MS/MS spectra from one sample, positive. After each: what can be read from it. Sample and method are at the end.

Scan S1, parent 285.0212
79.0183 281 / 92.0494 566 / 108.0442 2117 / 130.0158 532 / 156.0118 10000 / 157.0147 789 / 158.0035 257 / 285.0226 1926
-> [M+H]+ of C10H9ClN4O2S: Sulfachloropyridazine, Nc1ccc(S(=O)(=O)Nc2ccc(Cl)nn2)cc1. Likely class: Benzene and substituted derivatives. (p = 0.91). tR 2.5 min.
Assigned peaks: 285.0226 precursor | 156.0118 C6H6NO2S+ (piece *S(=O)(=O)c1ccc(N)cc1) | 130.0158 C4H5ClN3+ (piece *Nc1ccc(Cl)nn1) | 108.0442 C6H6NO+ | 92.0494 C6H6N+ (piece *c1ccc(N)cc1)
Structure candidates for C10H9ClN4O2S [M+H]+, most likely first: Sulfachloropyridazine, Nc1ccc(S(=O)(=O)Nc2ccc(Cl)nn2)cc1: 0.91 | Sulfaclozine, Nc1ccc(S(=O)(=O)Nc2cncc(Cl)n2)cc1: 0.04 | none of these: 0.05

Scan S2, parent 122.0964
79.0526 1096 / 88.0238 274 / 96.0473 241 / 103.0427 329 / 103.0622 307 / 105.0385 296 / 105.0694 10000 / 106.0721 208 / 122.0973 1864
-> Ion formula C8H12N+; adduct and structure open. Likely class: Benzene and substituted derivatives. (p = 1.00). tR 2.7 min.
Assigned peaks: 122.0973 precursor | 105.0694 C8H9+ (NH3 lost) | 79.0526 C6H7+ (C2H5N lost)

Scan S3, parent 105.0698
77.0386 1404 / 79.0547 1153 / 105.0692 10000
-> Ion formula C8H9+; adduct and structure open. (p = 1.00). tR 3.3 min.
Assigned peaks: 105.0692 precursor | 79.0547 C6H7+ (C2H2 lost) | 77.0386 C6H5+ (C2H4 lost)
Structure candidates for C8H10O [M+H-H2O]+, most likely first: 1-Phenylethanol, CC(O)c1ccccc1: 0.14 | 3-methylbenzyl alcohol, Cc1cccc(CO)c1: 0.06 | 4-Methylbenzyl alcohol, Cc1ccc(CO)cc1: 0.04 | none of these: 0.76

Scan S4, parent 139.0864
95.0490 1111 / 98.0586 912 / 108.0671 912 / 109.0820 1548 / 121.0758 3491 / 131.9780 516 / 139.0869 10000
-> Ion C7H11N2O+, likely [M+H]+ of C7H10N2O; structure open. (p = 0.90). tR 3.3 min.
Assigned peaks: 139.0869 precursor | 121.0758 C7H9N2+ (H2O lost) | 98.0586 C5H8NO+ (C2H3N lost) | 95.0490 C6H7O+ (CH4N2 lost)
Structure candidates for C7H10N2O [M+H]+, most likely first: 5,6-diaminobicyclo[2.2.1]hepta-2,4-dien-1-ol, NC1=C2C=CC(O)(C2)C1N: 0.16 | 2-methyl-3,5,7,7a-tetrahydrofuro[3,4-d]pyrimidine, CC1=NC2COCC2=CN1: 0.15 | 2-(3-iminoprop-1-enylideneamino)-2-methylpropanal, CC(C)(C=O)N=C=CC=N: 0.09 | none of these: 0.60

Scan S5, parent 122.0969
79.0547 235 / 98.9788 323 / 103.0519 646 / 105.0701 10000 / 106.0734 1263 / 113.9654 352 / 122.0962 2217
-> Ion formula C8H12N+; adduct and structure open. Likely class: Benzene and substituted derivatives. (p = 1.00). tR 4.4 min.
Assigned peaks: 122.0962 precursor | 105.0701 C8H9+ (NH3 lost)

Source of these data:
MS platform: maXis 4G
Run type: blank
Title: AMG Bloom Attack
